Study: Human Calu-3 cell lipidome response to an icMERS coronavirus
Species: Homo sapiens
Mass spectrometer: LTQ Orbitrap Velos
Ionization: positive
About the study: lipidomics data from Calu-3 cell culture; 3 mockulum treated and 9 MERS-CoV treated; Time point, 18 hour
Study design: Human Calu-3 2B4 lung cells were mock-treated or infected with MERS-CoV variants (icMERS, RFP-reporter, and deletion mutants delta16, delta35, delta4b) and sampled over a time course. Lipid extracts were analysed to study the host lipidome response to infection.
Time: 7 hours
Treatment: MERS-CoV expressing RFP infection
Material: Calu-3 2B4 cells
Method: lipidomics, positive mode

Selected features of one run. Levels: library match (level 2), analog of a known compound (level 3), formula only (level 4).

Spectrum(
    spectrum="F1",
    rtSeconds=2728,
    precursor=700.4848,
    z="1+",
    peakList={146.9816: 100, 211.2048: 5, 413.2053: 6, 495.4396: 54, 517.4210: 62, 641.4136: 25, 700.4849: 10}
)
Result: [M+Na]+ of C36H72NO8P. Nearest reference: PC 28:0; the fit is partial.
Peaks: 146.9816 C2H5NaO4P+; 211.2048 C14H27O+; 413.2053 C19H35NaO6P+; 495.4396 C31H59O4+; 517.4210 C31H58NaO4+; 700.4849 C36H72NNaO8P+ (precursor)

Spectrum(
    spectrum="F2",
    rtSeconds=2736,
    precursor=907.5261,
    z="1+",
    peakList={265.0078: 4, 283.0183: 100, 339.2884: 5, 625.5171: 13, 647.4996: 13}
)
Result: Ion C47H81NaO13P+, likely [M+Na]+ of C47H81O13P; structure open. Likely class: Glycerophospholipids.
Peaks: 265.0078 C6H11NaO8P+; 283.0183 C6H13NaO9P+; 339.2884 C21H39O3+

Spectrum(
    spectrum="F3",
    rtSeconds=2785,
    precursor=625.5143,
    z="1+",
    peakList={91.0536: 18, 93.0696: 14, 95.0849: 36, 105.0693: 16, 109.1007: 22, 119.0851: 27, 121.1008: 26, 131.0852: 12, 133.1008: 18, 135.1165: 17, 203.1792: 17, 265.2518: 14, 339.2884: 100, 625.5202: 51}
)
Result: Ion C41H69O4+, likely [M+H-H2O]+ of C41H70O5; structure open. Likely class: Glycerolipids.
Peaks: 91.0536 C7H7+; 93.0696 C7H9+; 95.0849 C7H11+; 105.0693 C8H9+; 109.1007 C8H13+; 119.0851 C9H11+; 121.1008 C9H13+; 131.0852 C10H11+; 133.1008 C10H13+; 135.1165 C10H15+; 203.1792 C15H23+; 265.2518 C18H33O+; 339.2884 C21H39O3+; 625.5202 C41H69O4+ (precursor)

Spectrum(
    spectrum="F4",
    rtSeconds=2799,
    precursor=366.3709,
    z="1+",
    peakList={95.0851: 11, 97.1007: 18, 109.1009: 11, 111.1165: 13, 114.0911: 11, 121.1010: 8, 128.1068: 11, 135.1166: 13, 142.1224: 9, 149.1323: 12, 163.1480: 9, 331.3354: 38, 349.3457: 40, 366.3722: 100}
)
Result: Ion C24H48NO+, likely [M+H]+ of C24H47NO; structure open. Likely class: Fatty Acyls.
Peaks: 95.0851 C7H11+; 97.1007 C7H13+; 109.1009 C8H13+; 111.1165 C8H15+; 114.0911 C6H12NO+; 121.1010 C9H13+; 128.1068 C7H14NO+; 135.1166 C10H15+; 142.1224 C8H16NO+; 149.1323 C11H17+; 163.1480 C12H19+; 331.3354 C24H43+ (loss of H2O + NH3); 349.3457 C24H45O+ (loss of NH3); 366.3722 C24H48NO+ (precursor)

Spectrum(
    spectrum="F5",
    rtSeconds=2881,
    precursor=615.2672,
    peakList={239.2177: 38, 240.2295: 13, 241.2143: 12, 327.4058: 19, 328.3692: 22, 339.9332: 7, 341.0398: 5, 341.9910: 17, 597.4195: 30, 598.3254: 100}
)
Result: Not annotated.

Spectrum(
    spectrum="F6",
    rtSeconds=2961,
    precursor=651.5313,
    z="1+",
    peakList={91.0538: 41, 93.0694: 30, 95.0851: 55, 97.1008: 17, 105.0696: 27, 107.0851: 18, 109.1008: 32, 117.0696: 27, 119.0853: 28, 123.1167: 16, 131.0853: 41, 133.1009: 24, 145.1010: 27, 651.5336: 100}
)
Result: Ion C43H71O4+, likely [M+H-H2O]+ of C43H72O5; structure open. Likely class: Glycerolipids.
Peaks: 91.0538 C7H7+; 93.0694 C7H9+; 95.0851 C7H11+; 97.1008 C7H13+; 105.0696 C8H9+; 107.0851 C8H11+; 109.1008 C8H13+; 117.0696 C9H9+; 119.0853 C9H11+; 123.1167 C9H15+; 131.0853 C10H11+; 133.1009 C10H13+; 145.1010 C11H13+; 651.5336 C43H71O4+ (precursor)

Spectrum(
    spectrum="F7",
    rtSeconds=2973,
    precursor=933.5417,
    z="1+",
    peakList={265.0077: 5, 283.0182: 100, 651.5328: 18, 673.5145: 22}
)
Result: Lipid PI 40:6 (C49H83O13P, [M+Na]+); chains and positions are not fixed.
Peaks: 265.0077 C6H11NaO8P+; 283.0182 C6H13NaO9P+

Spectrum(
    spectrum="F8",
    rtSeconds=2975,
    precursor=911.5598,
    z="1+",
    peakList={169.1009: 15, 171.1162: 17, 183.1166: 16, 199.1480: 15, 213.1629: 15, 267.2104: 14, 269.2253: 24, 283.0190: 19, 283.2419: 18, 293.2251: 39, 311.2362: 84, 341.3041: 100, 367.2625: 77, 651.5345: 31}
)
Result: Ion C49H84O13P+, likely [M+H]+ of C49H83O13P; structure open. Likely class: Glycerophospholipids.
Peaks: 169.1009 C13H13+; 171.1162 C13H15+; 183.1166 C14H15+; 199.1480 C15H19+; 213.1629 C16H21+; 267.2104 C20H27+; 269.2253 C20H29+; 283.2419 C21H31+; 293.2251 C22H29+; 311.2362 C22H31O+; 341.3041 C21H41O3+; 367.2625 C25H35O2+; 651.5345 C43H71O4+

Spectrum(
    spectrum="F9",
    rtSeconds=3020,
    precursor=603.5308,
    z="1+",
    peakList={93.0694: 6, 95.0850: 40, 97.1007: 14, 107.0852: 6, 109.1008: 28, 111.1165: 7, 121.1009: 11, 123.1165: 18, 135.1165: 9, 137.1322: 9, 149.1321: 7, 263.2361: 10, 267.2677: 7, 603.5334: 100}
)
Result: Ion C39H71O4+, likely [M+H-H2O]+ of C39H72O5; structure open.
Peaks: 93.0694 C7H9+; 95.0850 C7H11+; 97.1007 C7H13+; 107.0852 C8H11+; 109.1008 C8H13+; 111.1165 C8H15+; 121.1009 C9H13+; 123.1165 C9H15+; 135.1165 C10H15+; 137.1322 C10H17+; 149.1321 C11H17+; 263.2361 C18H31O+; 267.2677 C18H35O+; 603.5334 C39H71O4+ (precursor)

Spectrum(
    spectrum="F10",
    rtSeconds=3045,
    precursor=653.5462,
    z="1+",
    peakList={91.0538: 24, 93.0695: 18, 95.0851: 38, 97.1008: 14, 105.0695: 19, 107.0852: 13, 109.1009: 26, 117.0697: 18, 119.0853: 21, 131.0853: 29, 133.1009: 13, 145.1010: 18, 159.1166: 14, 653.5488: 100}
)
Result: Composition C43H73O4+; not identified further. Likely class: Glycerolipids.
Peaks: 91.0538 C7H7+; 93.0695 C7H9+; 95.0851 C7H11+; 97.1008 C7H13+; 105.0695 C8H9+; 107.0852 C8H11+; 109.1009 C8H13+; 117.0697 C9H9+; 119.0853 C9H11+; 131.0853 C10H11+; 133.1009 C10H13+; 145.1010 C11H13+; 159.1166 C12H15+; 653.5488 C43H73O4+ (precursor)

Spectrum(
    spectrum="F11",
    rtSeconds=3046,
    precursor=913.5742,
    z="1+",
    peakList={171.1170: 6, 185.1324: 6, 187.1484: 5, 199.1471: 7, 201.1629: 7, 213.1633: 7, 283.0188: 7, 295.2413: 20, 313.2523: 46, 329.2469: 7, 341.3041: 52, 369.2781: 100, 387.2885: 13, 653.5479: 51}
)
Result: Ion C49H86O13P+, likely [M+H]+ of C49H85O13P; structure open. Likely class: Glycerophospholipids.
Peaks: 171.1170 C13H15+; 185.1324 C14H17+; 187.1484 C14H19+; 199.1471 C15H19+; 201.1629 C15H21+; 213.1633 C16H21+; 295.2413 C22H31+; 313.2523 C22H33O+; 329.2469 C22H33O2+; 341.3041 C21H41O3+; 369.2781 C25H37O2+; 387.2885 C25H39O3+

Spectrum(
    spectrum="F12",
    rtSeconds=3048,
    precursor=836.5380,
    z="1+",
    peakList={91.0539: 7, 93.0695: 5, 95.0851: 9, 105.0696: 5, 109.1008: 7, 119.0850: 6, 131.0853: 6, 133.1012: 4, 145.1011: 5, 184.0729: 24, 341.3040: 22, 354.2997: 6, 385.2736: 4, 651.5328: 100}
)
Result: PS 40:6, C46H78NO10P, [M+H]+; phosphatidylserine by its class-specific fragments.
Peaks: 91.0539 C7H7+; 93.0695 C7H9+; 95.0851 C7H11+; 105.0696 C8H9+; 109.1008 C8H13+; 119.0850 C9H11+; 131.0853 C10H11+; 133.1012 C10H13+; 145.1011 C11H13+; 341.3040 C21H41O3+; 354.2997 C21H40NO3+; 385.2736 C25H37O3+

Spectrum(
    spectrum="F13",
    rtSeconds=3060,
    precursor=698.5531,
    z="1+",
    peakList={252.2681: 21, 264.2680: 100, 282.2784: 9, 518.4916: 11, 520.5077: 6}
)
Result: hexosylceramide; HexCer 18:1;O2/16:1; C40H75NO8; [M+H]+.
Peaks: 252.2681 C17H34N+; 264.2680 C18H34N+; 282.2784 C18H36NO+; 518.4916 C34H64NO2+; 520.5077 C34H66NO2+

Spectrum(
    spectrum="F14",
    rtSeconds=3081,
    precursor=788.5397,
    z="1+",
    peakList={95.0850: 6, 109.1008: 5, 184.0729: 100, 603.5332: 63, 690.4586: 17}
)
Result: Ion C42H79NO10P+, likely [M+H]+ of C42H78NO10P; structure open. Likely class: Glycerophospholipids.
Peaks: 95.0850 C7H11+; 109.1008 C8H13+; 184.0729 C5H15NO4P+; 603.5332 C39H71O4+; 690.4586 C40H67O7P+•

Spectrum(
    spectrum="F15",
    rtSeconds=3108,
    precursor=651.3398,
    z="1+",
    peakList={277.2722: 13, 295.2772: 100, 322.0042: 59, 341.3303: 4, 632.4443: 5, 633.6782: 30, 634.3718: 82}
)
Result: No confident match or formula.

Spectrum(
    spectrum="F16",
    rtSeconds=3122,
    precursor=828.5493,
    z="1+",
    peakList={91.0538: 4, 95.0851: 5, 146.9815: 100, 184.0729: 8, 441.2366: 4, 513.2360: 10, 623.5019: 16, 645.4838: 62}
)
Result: Lipid PC 38:6 (C46H80NO8P, [M+Na]+); chains and positions are not fixed.
Peaks: 91.0538 C7H7+; 95.0851 C7H11+; 146.9815 C2H5NaO4P+; 441.2366 C21H39NaO6P+; 513.2360 C27H39NaO6P+

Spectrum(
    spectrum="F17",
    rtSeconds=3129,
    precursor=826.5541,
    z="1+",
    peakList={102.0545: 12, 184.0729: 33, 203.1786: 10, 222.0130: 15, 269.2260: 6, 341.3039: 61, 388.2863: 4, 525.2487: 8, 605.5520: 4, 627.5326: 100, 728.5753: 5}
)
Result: Ion C45H81NO10P+, likely [M+H]+ of C45H80NO10P; structure open. Likely class: Glycerophospholipids.
Ranked candidates for C45H80NO10P [M+H]+: CCCCCC=CCC=CCC=CCC=CCCCC(=O)OC(COC(=O)CCCCCCCCCCCCCCCCC)COP(=O)(O)OCCNCC(=O)O, p=0.24; not listed, p=0.76
Peaks: 102.0545 C4H8NO2+; 184.0729 C5H15NO4P+; 203.1786 C15H23+; 269.2260 C20H29+; 341.3039 C21H41O3+; 627.5326 C41H71O4+

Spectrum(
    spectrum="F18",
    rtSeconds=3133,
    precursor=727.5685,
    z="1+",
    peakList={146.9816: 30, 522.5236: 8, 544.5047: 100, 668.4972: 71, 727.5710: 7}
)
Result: Ion C39H81N2NaO6P+, likely [M+Na]+ of C39H81N2O6P; structure open.
Peaks: 146.9816 C2H5NaO4P+; 522.5236 C34H68NO2+; 544.5047 C34H67NNaO2+; 668.4972 C36H72NNaO6P+ (loss of C3H9N); 727.5710 C39H81N2NaO6P+ (precursor)

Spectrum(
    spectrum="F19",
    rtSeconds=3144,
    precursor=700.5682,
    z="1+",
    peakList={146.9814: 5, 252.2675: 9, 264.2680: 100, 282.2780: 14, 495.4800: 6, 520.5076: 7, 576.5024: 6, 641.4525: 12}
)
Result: Lipid: HexCer 18:1;O2/16:0 (C40H77NO8, [M+H]+).
Peaks: 252.2675 C17H34N+; 264.2680 C18H34N+; 282.2780 C18H36NO+; 520.5076 C34H66NO2+

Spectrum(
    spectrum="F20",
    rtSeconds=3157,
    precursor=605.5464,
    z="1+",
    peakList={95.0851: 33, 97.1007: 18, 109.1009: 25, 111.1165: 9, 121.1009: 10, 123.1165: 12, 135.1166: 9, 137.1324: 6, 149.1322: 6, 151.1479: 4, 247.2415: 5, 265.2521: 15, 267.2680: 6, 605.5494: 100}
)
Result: Ion C39H73O4+, likely [M+H-H2O]+ of C39H74O5; structure open. Likely class: Glycerolipids.
Peaks: 95.0851 C7H11+; 97.1007 C7H13+; 109.1009 C8H13+; 111.1165 C8H15+; 121.1009 C9H13+; 123.1165 C9H15+; 135.1166 C10H15+; 137.1324 C10H17+; 149.1322 C11H17+; 151.1479 C11H19+; 247.2415 C18H31+; 265.2521 C18H33O+; 267.2680 C18H35O+; 605.5494 C39H73O4+ (precursor)

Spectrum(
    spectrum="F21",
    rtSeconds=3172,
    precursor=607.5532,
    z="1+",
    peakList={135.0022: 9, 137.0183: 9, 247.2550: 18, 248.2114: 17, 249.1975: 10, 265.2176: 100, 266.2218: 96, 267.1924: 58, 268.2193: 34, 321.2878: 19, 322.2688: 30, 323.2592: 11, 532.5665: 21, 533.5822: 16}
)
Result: No confident match or formula.

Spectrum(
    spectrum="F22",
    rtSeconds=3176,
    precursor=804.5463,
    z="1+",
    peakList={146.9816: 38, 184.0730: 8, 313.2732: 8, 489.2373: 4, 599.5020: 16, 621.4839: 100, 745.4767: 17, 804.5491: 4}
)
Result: Ion C44H80NNaO8P+, likely [M+Na]+ of C44H80NO8P; structure open. Likely class: Glycerophospholipids.
Peaks: 146.9816 C2H5NaO4P+; 313.2732 C19H37O3+; 489.2373 C25H39NaO6P+; 745.4767 C41H71NaO8P+ (loss of C3H9N); 804.5491 C44H80NNaO8P+ (precursor)

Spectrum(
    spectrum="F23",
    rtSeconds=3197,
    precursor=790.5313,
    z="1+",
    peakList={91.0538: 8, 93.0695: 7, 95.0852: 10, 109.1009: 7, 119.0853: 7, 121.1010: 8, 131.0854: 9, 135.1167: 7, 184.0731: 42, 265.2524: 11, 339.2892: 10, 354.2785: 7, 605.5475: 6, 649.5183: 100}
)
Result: Composition C45H77NO8P+; not identified further. Likely class: Glycerophospholipids.
Peaks: 91.0538 C7H7+; 93.0695 C7H9+; 95.0852 C7H11+; 109.1009 C8H13+; 119.0853 C9H11+; 121.1010 C9H13+; 131.0854 C10H11+; 135.1167 C10H15+; 184.0731 C5H15NO4P+; 265.2524 C18H33O+; 339.2892 C21H39O3+; 354.2785 C24H36NO+; 605.5475 C39H73O4+; 649.5183 C43H69O4+

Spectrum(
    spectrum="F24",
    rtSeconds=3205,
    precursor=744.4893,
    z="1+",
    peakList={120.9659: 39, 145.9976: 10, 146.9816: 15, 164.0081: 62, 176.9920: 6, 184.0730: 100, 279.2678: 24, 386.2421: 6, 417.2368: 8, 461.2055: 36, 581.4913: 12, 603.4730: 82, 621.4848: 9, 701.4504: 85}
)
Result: Composition C41H72NNaO7P+; not identified further. Likely class: Glycerophospholipids.
Peaks: 145.9976 C2H6NNaO3P+; 146.9816 C2H5NaO4P+; 164.0081 C2H8NNaO4P+; 176.9920 C3H7NaO5P+; 279.2678 C19H35O+; 386.2421 C18H38NNaO4P+; 417.2368 C19H39NaO6P+; 461.2055 C23H35NaO6P+; 603.4730 C39H64NaO3+; 701.4504 C39H67NaO7P+ (loss of C2H5N)

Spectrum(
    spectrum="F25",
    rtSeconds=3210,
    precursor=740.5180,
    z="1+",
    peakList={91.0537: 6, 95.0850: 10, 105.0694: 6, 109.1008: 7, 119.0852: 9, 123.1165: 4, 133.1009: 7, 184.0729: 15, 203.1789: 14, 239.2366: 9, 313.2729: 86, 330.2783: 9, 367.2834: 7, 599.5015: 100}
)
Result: Composition C41H75NO8P+; not identified further. Likely class: Glycerophospholipids.
Peaks: 91.0537 C7H7+; 95.0850 C7H11+; 105.0694 C8H9+; 109.1008 C8H13+; 119.0852 C9H11+; 123.1165 C9H15+; 133.1009 C10H13+; 184.0729 C5H15NO4P+; 203.1789 C15H23+; 239.2366 C16H31O+; 313.2729 C19H37O3+; 330.2783 C22H36NO+; 367.2834 C22H39O4+; 599.5015 C39H67O4+

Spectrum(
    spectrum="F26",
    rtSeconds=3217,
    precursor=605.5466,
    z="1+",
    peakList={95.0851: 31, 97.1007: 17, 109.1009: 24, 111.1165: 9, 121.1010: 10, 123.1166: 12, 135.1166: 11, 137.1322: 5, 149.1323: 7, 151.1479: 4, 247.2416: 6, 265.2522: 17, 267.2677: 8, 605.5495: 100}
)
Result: Ion C39H73O4+, likely [M+H-H2O]+ of C39H74O5; structure open. Likely class: Glycerolipids.
Peaks: 95.0851 C7H11+; 97.1007 C7H13+; 109.1009 C8H13+; 111.1165 C8H15+; 121.1010 C9H13+; 123.1166 C9H15+; 135.1166 C10H15+; 137.1322 C10H17+; 149.1323 C11H17+; 151.1479 C11H19+; 247.2416 C18H31+; 265.2522 C18H33O+; 267.2677 C18H35O+; 605.5495 C39H73O4+ (precursor)

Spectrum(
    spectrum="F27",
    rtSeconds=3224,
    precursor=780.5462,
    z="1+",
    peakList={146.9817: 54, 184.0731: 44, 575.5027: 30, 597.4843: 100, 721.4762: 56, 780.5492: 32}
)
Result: Ion C42H80NNaO8P+, likely [M+Na]+ of C42H80NO8P; structure open.
Peaks: 146.9817 C2H5NaO4P+; 575.5027 C37H67O4+; 721.4762 C39H71NaO8P+ (loss of C3H9N); 780.5492 C42H80NNaO8P+ (precursor)

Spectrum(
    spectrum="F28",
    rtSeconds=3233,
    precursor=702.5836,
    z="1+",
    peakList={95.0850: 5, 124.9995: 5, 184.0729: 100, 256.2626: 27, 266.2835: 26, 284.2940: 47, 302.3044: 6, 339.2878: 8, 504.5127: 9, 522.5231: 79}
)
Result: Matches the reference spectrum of HexCer 34:0;O2: C40H79NO8, ion [M+H]+. Belongs to hexosylceramide.
Peaks: 95.0850 C7H11+; 184.0729 C9H12O4+•; 256.2626 C16H34NO+; 266.2835 C18H36N+; 284.2940 C18H38NO+; 302.3044 C18H40NO2+; 504.5127 C34H66NO+; 522.5231 C34H68NO2+

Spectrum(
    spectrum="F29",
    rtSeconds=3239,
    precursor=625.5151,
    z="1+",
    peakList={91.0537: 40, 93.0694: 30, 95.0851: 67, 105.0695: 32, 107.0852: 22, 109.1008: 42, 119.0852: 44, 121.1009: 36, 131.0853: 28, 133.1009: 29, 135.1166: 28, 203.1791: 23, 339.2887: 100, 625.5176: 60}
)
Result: Ion C41H69O4+, likely [M+H-H2O]+ of C41H70O5; structure open. Likely class: Glycerolipids.
Peaks: 91.0537 C7H7+; 93.0694 C7H9+; 95.0851 C7H11+; 105.0695 C8H9+; 107.0852 C8H11+; 109.1008 C8H13+; 119.0852 C9H11+; 121.1009 C9H13+; 131.0853 C10H11+; 133.1009 C10H13+; 135.1166 C10H15+; 203.1791 C15H23+; 339.2887 C21H39O3+; 625.5176 C41H69O4+ (precursor)

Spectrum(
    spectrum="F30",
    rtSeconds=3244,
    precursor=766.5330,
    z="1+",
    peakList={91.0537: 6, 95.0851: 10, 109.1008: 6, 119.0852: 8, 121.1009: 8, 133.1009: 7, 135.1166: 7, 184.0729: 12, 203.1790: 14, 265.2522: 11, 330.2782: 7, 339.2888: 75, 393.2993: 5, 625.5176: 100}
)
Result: Composition C43H77NO8P+; not identified further. Likely class: Glycerophospholipids.
Peaks: 91.0537 C7H7+; 95.0851 C7H11+; 109.1008 C8H13+; 119.0852 C9H11+; 121.1009 C9H13+; 133.1009 C10H13+; 135.1166 C10H15+; 184.0729 C5H15NO4P+; 203.1790 C15H23+; 265.2522 C18H33O+; 330.2782 C22H36NO+; 339.2888 C21H39O3+; 393.2993 C24H41O4+; 625.5176 C41H69O4+
